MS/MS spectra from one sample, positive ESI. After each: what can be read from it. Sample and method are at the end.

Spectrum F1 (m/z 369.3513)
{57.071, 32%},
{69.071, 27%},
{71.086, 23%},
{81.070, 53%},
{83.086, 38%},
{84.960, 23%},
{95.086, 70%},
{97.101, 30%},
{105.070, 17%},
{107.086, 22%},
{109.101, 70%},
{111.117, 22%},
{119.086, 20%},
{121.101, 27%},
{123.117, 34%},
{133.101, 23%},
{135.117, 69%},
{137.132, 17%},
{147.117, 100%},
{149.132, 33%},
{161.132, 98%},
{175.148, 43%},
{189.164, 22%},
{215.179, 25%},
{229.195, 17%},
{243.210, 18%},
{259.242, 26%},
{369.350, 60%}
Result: Composition C27H45+; not identified further. Retention time: 4.3 min.
Assigned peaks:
57.071 = C4H9+
69.071 = C5H9+
71.086 = C5H11+
81.070 = C6H9+
83.086 = C6H11+
95.086 = C7H11+
97.101 = C7H13+
105.070 = C8H9+
107.086 = C8H11+
109.101 = C8H13+
111.117 = C8H15+
119.086 = C9H11+
121.101 = C9H13+
123.117 = C9H15+
133.101 = C10H13+
135.117 = C10H15+
137.132 = C10H17+
147.117 = C11H15+
149.132 = C11H17+
161.132 = C12H17+
175.148 = C13H19+
189.164 = C14H21+
215.179 = C16H23+
229.195 = C17H25+
243.210 = C18H27+
259.242 = C19H31+
369.350 = C27H45+ precursor

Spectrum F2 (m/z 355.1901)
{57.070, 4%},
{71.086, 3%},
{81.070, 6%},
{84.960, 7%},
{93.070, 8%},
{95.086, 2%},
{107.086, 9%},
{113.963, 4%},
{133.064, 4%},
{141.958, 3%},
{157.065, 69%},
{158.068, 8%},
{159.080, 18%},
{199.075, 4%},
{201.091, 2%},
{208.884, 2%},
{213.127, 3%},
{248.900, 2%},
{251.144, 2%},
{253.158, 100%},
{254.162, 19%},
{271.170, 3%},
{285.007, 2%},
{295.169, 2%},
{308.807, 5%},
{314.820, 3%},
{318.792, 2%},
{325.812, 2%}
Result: C22H27O4+; most likely C22H26O4 as [M+H]+. No structure assigned. Retention time: 5.4 min.
Structure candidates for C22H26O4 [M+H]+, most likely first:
CC(=O)Oc1ccc2c(c1)CCC1C2=CCC2(C)C(OC(C)=O)CCC12 0.37
not listed 0.63
Assigned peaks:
81.070 = C6H9+
93.070 = C7H9+
107.086 = C8H11+
133.064 = C9H9O+
157.065 = C11H9O+
159.080 = C11H11O+
199.075 = C13H11O2+
253.158 = C18H21O+

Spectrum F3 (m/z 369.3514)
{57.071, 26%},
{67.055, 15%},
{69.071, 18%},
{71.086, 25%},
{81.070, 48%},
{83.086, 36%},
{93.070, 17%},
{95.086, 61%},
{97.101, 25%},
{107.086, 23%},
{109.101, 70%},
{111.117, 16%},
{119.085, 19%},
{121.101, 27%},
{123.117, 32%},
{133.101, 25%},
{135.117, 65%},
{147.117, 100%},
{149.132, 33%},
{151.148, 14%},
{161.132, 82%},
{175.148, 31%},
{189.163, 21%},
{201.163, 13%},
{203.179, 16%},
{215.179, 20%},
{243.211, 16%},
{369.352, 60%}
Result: Composition C27H45+; not identified further. Likely class: Steroids and steroid derivatives. Retention time: 5.4 min.
Assigned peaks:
57.071 = C4H9+
67.055 = C5H7+
69.071 = C5H9+
71.086 = C5H11+
81.070 = C6H9+
83.086 = C6H11+
93.070 = C7H9+
95.086 = C7H11+
97.101 = C7H13+
107.086 = C8H11+
109.101 = C8H13+
111.117 = C8H15+
119.085 = C9H11+
121.101 = C9H13+
123.117 = C9H15+
133.101 = C10H13+
135.117 = C10H15+
147.117 = C11H15+
149.132 = C11H17+
151.148 = C11H19+
161.132 = C12H17+
175.148 = C13H19+
189.163 = C14H21+
201.163 = C15H21+
203.179 = C15H23+
215.179 = C16H23+
243.211 = C18H27+
369.352 = C27H45+ precursor

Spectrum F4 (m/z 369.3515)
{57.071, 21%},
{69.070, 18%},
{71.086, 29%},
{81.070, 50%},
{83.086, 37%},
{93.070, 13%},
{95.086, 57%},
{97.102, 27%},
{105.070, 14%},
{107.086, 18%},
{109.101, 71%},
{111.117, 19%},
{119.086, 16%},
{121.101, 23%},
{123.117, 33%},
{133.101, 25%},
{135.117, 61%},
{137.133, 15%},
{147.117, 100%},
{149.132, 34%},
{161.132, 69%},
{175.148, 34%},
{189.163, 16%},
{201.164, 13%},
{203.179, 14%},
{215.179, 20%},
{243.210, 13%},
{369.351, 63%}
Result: Composition C27H45+; not identified further. Retention time: 5.9 min.
Assigned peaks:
57.071 = C4H9+
69.070 = C5H9+
71.086 = C5H11+
81.070 = C6H9+
83.086 = C6H11+
93.070 = C7H9+
95.086 = C7H11+
97.102 = C7H13+
105.070 = C8H9+
107.086 = C8H11+
109.101 = C8H13+
111.117 = C8H15+
119.086 = C9H11+
121.101 = C9H13+
123.117 = C9H15+
133.101 = C10H13+
135.117 = C10H15+
137.133 = C10H17+
147.117 = C11H15+
149.132 = C11H17+
161.132 = C12H17+
175.148 = C13H19+
189.163 = C14H21+
201.164 = C15H21+
203.179 = C15H23+
215.179 = C16H23+
369.351 = C27H45+ precursor

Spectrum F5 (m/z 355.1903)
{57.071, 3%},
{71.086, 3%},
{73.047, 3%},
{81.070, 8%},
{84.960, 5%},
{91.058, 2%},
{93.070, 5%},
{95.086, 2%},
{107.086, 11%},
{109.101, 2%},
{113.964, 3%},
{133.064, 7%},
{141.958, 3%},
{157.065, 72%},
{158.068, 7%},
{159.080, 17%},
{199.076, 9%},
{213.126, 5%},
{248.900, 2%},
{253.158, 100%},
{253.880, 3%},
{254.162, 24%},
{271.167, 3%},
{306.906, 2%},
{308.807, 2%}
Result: C22H27O4+; most likely C22H26O4 as [M+H]+. No structure assigned. Likely class: Steroids and steroid derivatives. Retention time: 5.9 min.
Structure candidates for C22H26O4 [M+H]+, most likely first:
CC(=O)Oc1ccc2c(c1)CCC1C2=CCC2(C)C(OC(C)=O)CCC12 0.37
not listed 0.63
Assigned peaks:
81.070 = C6H9+
93.070 = C7H9+
107.086 = C8H11+
133.064 = C9H9O+
157.065 = C11H9O+
159.080 = C11H11O+
199.076 = C13H11O2+
253.158 = C18H21O+

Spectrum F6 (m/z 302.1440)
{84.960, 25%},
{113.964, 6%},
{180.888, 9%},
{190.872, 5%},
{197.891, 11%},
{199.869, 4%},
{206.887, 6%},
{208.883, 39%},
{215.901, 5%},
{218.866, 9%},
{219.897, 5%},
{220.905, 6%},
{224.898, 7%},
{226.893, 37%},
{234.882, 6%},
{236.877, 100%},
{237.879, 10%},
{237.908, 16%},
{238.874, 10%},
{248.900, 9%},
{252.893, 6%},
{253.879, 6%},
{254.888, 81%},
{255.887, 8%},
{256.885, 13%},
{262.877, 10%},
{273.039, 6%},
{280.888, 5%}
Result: Not annotated. Retention time: 4.2 min.

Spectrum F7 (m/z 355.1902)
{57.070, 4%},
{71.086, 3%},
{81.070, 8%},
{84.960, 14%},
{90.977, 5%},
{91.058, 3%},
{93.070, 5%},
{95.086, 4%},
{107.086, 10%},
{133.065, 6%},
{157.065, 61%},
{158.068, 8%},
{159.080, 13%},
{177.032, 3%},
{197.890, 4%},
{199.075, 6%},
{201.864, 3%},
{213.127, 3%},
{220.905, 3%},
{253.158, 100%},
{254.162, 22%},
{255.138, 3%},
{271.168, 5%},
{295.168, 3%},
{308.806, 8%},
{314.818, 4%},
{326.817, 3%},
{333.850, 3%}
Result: C22H27O4+; most likely C22H26O4 as [M+H]+. No structure assigned. Likely class: Steroids and steroid derivatives. Retention time: 4.6 min.
Structure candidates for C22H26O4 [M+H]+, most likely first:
CC(=O)Oc1ccc2c(c1)CCC1C2=CCC2(C)C(OC(C)=O)CCC12 0.36
not listed 0.64
Assigned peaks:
57.070 = C4H9+
81.070 = C6H9+
93.070 = C7H9+
107.086 = C8H11+
133.065 = C9H9O+
157.065 = C11H9O+
159.080 = C11H11O+
199.075 = C13H11O2+
253.158 = C18H21O+

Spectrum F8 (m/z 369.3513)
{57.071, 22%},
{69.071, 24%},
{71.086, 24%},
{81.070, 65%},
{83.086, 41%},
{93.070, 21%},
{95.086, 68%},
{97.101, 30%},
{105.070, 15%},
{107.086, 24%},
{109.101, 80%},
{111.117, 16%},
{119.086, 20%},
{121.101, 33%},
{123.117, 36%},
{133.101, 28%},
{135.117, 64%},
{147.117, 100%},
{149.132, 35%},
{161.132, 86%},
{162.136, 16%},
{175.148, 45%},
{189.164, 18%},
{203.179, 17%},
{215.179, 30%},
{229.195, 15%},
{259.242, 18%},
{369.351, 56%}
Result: Composition C27H45+; not identified further. Retention time: 5.0 min.
Assigned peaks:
57.071 = C4H9+
69.071 = C5H9+
71.086 = C5H11+
81.070 = C6H9+
83.086 = C6H11+
93.070 = C7H9+
95.086 = C7H11+
97.101 = C7H13+
105.070 = C8H9+
107.086 = C8H11+
109.101 = C8H13+
111.117 = C8H15+
119.086 = C9H11+
121.101 = C9H13+
123.117 = C9H15+
133.101 = C10H13+
135.117 = C10H15+
147.117 = C11H15+
149.132 = C11H17+
161.132 = C12H17+
175.148 = C13H19+
189.164 = C14H21+
203.179 = C15H23+
215.179 = C16H23+
229.195 = C17H25+
259.242 = C19H31+
369.351 = C27H45+ precursor

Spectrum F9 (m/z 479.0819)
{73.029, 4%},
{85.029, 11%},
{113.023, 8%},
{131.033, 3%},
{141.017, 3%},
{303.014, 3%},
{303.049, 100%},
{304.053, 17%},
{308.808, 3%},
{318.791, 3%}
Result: Quercetin-3-O-glucuronide, O=C(O)C1OC(Oc2c(-c3ccc(O)c(O)c3)oc3cc(O)cc(O)c3c2=O)C(O)C(O)C1O or a close isomer (C21H18O13, [M+H]+). Likely class: Flavonoids. Retention time: 5.8 min.
Structure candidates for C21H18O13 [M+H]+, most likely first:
Quercetin-3-O-glucuronide, O=C(O)C1OC(Oc2c(-c3ccc(O)c(O)c3)oc3cc(O)cc(O)c3c2=O)C(O)C(O)C1O 0.43
not listed 0.57
Assigned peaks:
85.029 = C4H5O2+
113.023 = C5H5O3+
303.049 = C15H11O7+

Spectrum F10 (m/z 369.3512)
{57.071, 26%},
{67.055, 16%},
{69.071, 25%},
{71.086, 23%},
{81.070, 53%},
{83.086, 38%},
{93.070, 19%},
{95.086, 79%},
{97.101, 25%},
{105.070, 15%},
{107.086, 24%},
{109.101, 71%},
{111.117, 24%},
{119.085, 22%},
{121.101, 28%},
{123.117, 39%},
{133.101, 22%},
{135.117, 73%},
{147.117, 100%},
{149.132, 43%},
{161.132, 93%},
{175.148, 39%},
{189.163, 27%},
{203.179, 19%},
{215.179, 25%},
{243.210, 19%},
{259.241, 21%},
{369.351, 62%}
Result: Composition C27H45+; not identified further. Retention time: 6.1 min.
Assigned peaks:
57.071 = C4H9+
67.055 = C5H7+
69.071 = C5H9+
71.086 = C5H11+
81.070 = C6H9+
83.086 = C6H11+
93.070 = C7H9+
95.086 = C7H11+
97.101 = C7H13+
105.070 = C8H9+
107.086 = C8H11+
109.101 = C8H13+
111.117 = C8H15+
119.085 = C9H11+
121.101 = C9H13+
123.117 = C9H15+
133.101 = C10H13+
135.117 = C10H15+
147.117 = C11H15+
149.132 = C11H17+
161.132 = C12H17+
175.148 = C13H19+
189.163 = C14H21+
203.179 = C15H23+
215.179 = C16H23+
369.351 = C27H45+ precursor

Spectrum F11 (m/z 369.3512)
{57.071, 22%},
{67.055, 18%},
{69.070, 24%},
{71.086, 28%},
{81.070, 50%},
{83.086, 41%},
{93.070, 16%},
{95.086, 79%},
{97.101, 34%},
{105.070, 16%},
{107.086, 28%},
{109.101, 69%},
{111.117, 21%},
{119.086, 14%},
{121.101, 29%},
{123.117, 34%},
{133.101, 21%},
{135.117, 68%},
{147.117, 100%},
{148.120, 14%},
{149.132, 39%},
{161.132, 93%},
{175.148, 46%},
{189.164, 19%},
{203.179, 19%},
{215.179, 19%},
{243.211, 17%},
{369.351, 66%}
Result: Composition C27H45+; not identified further. Likely class: Steroids and steroid derivatives. Retention time: 5.2 min.
Structure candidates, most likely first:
Cholestan-3-One, CC(C)CCCC(C)C1CCC2C3CCC4CC(=O)CCC4(C)C3CCC12C as [M+H-H2O]+ 0.18
5-beta-cholestan-3-beta,6-beta-diol, CC(C)CCCC(C)C1CCC2C3CC(O)C4CC(O)CCC4(C)C3CCC12C as [M+H-2H2O]+ 0.07
5beta-cholestane-3alpha,7alpha-diol, CC(C)CCCC(C)C1CCC2C3C(O)CC4CC(O)CCC4(C)C3CCC12C as [M+H-2H2O]+ 0.06
5alpha-Hydroxycholesterol, CC(C)CCCC(C)C1CCC2C3CCC4(O)CC(O)CCC4(C)C3CCC12C as [M+H-2H2O]+ 0.06
CC(C)CCCC(C)C1CCC2C3CCC4CC(O)CC(O)C4(C)C3CCC12C as [M+H-2H2O]+ 0.05
not listed 0.58
Assigned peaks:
57.071 = C4H9+
67.055 = C5H7+
69.070 = C5H9+
71.086 = C5H11+
81.070 = C6H9+
83.086 = C6H11+
93.070 = C7H9+
95.086 = C7H11+
97.101 = C7H13+
105.070 = C8H9+
107.086 = C8H11+
109.101 = C8H13+
111.117 = C8H15+
119.086 = C9H11+
121.101 = C9H13+
123.117 = C9H15+
133.101 = C10H13+
135.117 = C10H15+
147.117 = C11H15+
149.132 = C11H17+
161.132 = C12H17+
175.148 = C13H19+
189.164 = C14H21+
203.179 = C15H23+
243.211 = C18H27+
369.351 = C27H45+ precursor

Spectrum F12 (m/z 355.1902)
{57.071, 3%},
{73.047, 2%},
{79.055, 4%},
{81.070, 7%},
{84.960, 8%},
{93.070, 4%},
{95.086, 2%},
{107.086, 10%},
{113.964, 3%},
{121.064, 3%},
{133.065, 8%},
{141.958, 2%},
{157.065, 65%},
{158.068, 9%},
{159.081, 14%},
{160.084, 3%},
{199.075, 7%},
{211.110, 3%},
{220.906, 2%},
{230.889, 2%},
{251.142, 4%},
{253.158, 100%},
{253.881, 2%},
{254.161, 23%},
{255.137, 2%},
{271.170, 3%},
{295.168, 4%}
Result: C22H27O4+; most likely C22H26O4 as [M+H]+. No structure assigned. Retention time: 5.7 min.
Structure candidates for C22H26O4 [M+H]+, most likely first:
CC(=O)Oc1ccc2c(c1)CCC1C2=CCC2(C)C(OC(C)=O)CCC12 0.37
not listed 0.63
Assigned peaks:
81.070 = C6H9+
93.070 = C7H9+
107.086 = C8H11+
133.065 = C9H9O+
157.065 = C11H9O+
159.081 = C11H11O+
199.075 = C13H11O2+
253.158 = C18H21O+

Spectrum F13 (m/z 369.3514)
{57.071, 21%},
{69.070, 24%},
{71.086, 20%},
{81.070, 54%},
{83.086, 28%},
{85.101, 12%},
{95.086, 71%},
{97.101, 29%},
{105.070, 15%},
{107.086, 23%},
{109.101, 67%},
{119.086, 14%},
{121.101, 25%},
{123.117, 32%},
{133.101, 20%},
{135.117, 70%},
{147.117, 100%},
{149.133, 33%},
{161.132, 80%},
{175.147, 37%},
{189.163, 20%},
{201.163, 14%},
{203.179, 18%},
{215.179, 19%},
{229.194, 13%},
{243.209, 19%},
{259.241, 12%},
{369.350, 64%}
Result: Composition C27H45+; not identified further. Likely class: Steroids and steroid derivatives. Retention time: 5.7 min.
Assigned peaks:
57.071 = C4H9+
69.070 = C5H9+
71.086 = C5H11+
81.070 = C6H9+
83.086 = C6H11+
85.101 = C6H13+
95.086 = C7H11+
97.101 = C7H13+
105.070 = C8H9+
107.086 = C8H11+
109.101 = C8H13+
119.086 = C9H11+
121.101 = C9H13+
123.117 = C9H15+
133.101 = C10H13+
135.117 = C10H15+
147.117 = C11H15+
149.133 = C11H17+
161.132 = C12H17+
175.147 = C13H19+
189.163 = C14H21+
201.163 = C15H21+
203.179 = C15H23+
215.179 = C16H23+
229.194 = C17H25+
369.350 = C27H45+ precursor

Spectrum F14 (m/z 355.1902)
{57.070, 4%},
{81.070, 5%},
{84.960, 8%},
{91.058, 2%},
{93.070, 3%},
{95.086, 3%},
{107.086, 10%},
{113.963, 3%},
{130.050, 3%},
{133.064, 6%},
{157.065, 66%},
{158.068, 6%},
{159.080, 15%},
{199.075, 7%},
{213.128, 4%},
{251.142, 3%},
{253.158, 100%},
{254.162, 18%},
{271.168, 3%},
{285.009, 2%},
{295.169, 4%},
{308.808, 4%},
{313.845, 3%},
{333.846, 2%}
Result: C22H27O4+; most likely C22H26O4 as [M+H]+. No structure assigned. Retention time: 5.5 min.
Structure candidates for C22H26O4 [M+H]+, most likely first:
CC(=O)Oc1ccc2c(c1)CCC1C2=CCC2(C)C(OC(C)=O)CCC12 0.37
not listed 0.63
Assigned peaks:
81.070 = C6H9+
107.086 = C8H11+
133.064 = C9H9O+
157.065 = C11H9O+
159.080 = C11H11O+
253.158 = C18H21O+
295.169 = C20H23O2+ loss of C2H4O2

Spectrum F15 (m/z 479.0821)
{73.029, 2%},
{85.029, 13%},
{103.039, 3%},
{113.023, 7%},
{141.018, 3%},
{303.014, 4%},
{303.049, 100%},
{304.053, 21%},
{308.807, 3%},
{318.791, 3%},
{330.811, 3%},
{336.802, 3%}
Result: Putatively Quercetin-3-O-glucuronide (C21H18O13, [M+H]+): O=C(O)C1OC(Oc2c(-c3ccc(O)c(O)c3)oc3cc(O)cc(O)c3c2=O)C(O)C(O)C1O Isomers are not excluded. Retention time: 5.6 min.
Assigned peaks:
73.029 = C3H5O2+
85.029 = C4H5O2+
103.039 = C4H7O3+
113.023 = C5H5O3+
141.018 = C6H5O4+
303.049 = C15H11O7+

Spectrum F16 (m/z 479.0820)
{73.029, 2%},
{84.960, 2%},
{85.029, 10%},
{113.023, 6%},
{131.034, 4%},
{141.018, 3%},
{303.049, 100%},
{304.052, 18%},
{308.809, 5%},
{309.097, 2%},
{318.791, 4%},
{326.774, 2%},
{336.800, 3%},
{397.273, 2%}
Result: Quercetin-3-O-glucuronide, O=C(O)C1OC(Oc2c(-c3ccc(O)c(O)c3)oc3cc(O)cc(O)c3c2=O)C(O)C(O)C1O or a close isomer (C21H18O13, [M+H]+). Retention time: 5.0 min.
Structure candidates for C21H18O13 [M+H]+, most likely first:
Quercetin-3-O-glucuronide, O=C(O)C1OC(Oc2c(-c3ccc(O)c(O)c3)oc3cc(O)cc(O)c3c2=O)C(O)C(O)C1O 0.42
not listed 0.58
Assigned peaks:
85.029 = C4H5O2+
113.023 = C5H5O3+
303.049 = C15H11O7+

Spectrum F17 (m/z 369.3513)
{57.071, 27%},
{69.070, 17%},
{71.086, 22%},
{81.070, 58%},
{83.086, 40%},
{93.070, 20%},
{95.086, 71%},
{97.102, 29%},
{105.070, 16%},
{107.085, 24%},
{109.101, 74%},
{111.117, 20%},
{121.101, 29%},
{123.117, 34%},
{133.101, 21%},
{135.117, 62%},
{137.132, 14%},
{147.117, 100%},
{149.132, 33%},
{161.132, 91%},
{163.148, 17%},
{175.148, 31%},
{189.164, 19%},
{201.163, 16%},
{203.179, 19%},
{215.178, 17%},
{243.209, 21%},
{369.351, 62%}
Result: Composition C27H45+; not identified further. Retention time: 5.6 min.
Assigned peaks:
57.071 = C4H9+
69.070 = C5H9+
71.086 = C5H11+
81.070 = C6H9+
83.086 = C6H11+
93.070 = C7H9+
95.086 = C7H11+
97.102 = C7H13+
105.070 = C8H9+
107.085 = C8H11+
109.101 = C8H13+
111.117 = C8H15+
121.101 = C9H13+
123.117 = C9H15+
133.101 = C10H13+
135.117 = C10H15+
137.132 = C10H17+
147.117 = C11H15+
149.132 = C11H17+
161.132 = C12H17+
163.148 = C12H19+
175.148 = C13H19+
189.164 = C14H21+
201.163 = C15H21+
203.179 = C15H23+
369.351 = C27H45+ precursor

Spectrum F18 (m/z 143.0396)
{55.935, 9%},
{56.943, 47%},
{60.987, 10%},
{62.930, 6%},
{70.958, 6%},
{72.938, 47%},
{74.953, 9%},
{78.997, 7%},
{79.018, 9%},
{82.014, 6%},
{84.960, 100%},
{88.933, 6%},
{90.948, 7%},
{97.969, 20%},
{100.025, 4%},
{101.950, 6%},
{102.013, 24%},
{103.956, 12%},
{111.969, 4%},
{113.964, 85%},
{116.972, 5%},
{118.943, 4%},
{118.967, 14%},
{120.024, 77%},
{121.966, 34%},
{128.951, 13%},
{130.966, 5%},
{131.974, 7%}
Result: Not annotated. Retention time: 5.5 min.

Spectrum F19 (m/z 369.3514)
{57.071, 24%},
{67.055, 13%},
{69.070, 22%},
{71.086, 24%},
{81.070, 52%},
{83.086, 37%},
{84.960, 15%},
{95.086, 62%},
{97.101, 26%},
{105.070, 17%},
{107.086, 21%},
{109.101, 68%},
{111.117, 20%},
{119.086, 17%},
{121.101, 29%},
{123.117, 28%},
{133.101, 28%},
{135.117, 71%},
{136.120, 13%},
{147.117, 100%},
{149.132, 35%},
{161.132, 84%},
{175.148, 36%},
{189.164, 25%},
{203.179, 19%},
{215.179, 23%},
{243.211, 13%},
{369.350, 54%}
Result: Composition C27H45+; not identified further. Retention time: 4.7 min.
Assigned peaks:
57.071 = C4H9+
67.055 = C5H7+
69.070 = C5H9+
71.086 = C5H11+
81.070 = C6H9+
83.086 = C6H11+
95.086 = C7H11+
97.101 = C7H13+
105.070 = C8H9+
107.086 = C8H11+
109.101 = C8H13+
111.117 = C8H15+
119.086 = C9H11+
121.101 = C9H13+
123.117 = C9H15+
133.101 = C10H13+
135.117 = C10H15+
147.117 = C11H15+
149.132 = C11H17+
161.132 = C12H17+
175.148 = C13H19+
189.164 = C14H21+
203.179 = C15H23+
215.179 = C16H23+
243.211 = C18H27+
369.350 = C27H45+ precursor

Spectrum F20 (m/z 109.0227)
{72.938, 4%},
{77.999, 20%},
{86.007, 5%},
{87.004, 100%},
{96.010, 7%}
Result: Unknown. Retention time: 5.1 min.

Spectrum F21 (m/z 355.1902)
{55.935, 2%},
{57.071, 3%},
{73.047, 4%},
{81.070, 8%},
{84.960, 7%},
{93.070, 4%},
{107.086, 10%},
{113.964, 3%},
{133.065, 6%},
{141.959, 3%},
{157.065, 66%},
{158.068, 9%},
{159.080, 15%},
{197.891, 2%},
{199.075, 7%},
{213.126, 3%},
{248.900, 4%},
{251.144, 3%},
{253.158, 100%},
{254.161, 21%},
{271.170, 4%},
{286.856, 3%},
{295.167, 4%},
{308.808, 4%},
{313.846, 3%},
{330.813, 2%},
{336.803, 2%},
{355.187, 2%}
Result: C22H27O4+; most likely C22H26O4 as [M+H]+. No structure assigned. Likely class: Steroids and steroid derivatives. Retention time: 5.2 min.
Structure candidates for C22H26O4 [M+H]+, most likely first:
CC(=O)Oc1ccc2c(c1)CCC1C2=CCC2(C)C(OC(C)=O)CCC12 0.36
not listed 0.64
Assigned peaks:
81.070 = C6H9+
107.086 = C8H11+
133.065 = C9H9O+
157.065 = C11H9O+
159.080 = C11H11O+
199.075 = C13H11O2+
253.158 = C18H21O+
355.187 = C22H27O4+ precursor

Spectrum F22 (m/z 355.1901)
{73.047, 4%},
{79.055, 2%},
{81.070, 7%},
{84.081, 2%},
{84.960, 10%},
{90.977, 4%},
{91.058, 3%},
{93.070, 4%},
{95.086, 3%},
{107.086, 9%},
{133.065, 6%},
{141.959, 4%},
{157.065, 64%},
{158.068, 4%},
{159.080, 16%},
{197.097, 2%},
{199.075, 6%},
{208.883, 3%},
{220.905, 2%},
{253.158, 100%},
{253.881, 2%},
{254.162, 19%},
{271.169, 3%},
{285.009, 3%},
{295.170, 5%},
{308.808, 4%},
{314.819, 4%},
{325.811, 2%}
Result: C22H27O4+; most likely C22H26O4 as [M+H]+. No structure assigned. Retention time: 5.0 min.
Structure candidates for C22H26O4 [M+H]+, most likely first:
CC(=O)Oc1ccc2c(c1)CCC1C2=CCC2(C)C(OC(C)=O)CCC12 0.36
not listed 0.64
Assigned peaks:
81.070 = C6H9+
107.086 = C8H11+
133.065 = C9H9O+
157.065 = C11H9O+
159.080 = C11H11O+
199.075 = C13H11O2+
253.158 = C18H21O+
295.170 = C20H23O2+ loss of C2H4O2

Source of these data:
Source: Nelumbo nucifera
MS platform: Q Exactive
Study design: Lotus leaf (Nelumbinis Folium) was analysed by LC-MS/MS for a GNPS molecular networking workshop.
Method: Q Exactive
Material: leaf
Project: Workshop molecular network
Repository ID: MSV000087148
